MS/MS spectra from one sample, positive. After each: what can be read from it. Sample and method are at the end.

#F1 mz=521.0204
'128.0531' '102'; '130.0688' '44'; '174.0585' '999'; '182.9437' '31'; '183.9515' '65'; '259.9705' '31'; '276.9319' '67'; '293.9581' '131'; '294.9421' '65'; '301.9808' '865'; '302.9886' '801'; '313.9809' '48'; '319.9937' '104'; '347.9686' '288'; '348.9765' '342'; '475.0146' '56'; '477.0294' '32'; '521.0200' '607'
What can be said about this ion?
No confident match or formula. Retention 6.1 min.

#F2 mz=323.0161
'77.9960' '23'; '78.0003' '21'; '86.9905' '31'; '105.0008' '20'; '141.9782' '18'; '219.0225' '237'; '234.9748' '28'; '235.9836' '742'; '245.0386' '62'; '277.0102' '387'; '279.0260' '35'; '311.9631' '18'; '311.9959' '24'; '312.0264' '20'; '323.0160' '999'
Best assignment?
C13H11N2O4S2+; most likely C13H10N2O4S2 as [M+H]+. No structure assigned. Likely class: Carboxylic acids and derivatives. Estimated probability 0.97. Retention 6.2 min.
Assigned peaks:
  86.9905 C3H3OS+
  219.0225 C10H7N2O2S+
  235.9836 C10H6NO2S2+
  245.0386 C12H9N2O2S+
  277.0102 C12H9N2O2S2+
  279.0260 C12H11N2O2S2+
  323.0160 C13H11N2O4S2+ precursor

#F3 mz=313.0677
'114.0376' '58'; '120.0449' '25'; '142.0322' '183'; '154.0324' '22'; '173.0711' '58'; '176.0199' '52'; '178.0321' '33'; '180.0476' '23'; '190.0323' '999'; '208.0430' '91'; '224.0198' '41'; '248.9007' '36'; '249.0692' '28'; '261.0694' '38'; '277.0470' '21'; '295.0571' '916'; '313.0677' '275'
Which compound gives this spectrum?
C13H17N2O3S2+; most likely C13H16N2O3S2 as [M+H]+. No structure assigned. Estimated probability 0.99. Retention 6.2 min.
Ranked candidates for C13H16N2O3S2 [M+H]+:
  Oc1ccccc1C1=NC(C2NC(C(O)O)CS2)CS1 (in silico) (18%)
  something else (82%)
Assigned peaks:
  114.0376 C5H8NS+
  142.0322 C6H8NOS+
  173.0711 C10H9N2O+
  176.0199 C6H10NOS2+
  190.0323 C10H8NOS+
  208.0430 C10H10NO2S+
  224.0198 C10H10NOS2+
  295.0571 C13H15N2O2S2+
  313.0677 C13H17N2O3S2+ precursor

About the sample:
Species: Escherichia coli
Mass spectrometer: Q Exactive
Sample metadata: treatment: domoic acid; strain: Nissle; material: culture extract; method: with iron addition
Data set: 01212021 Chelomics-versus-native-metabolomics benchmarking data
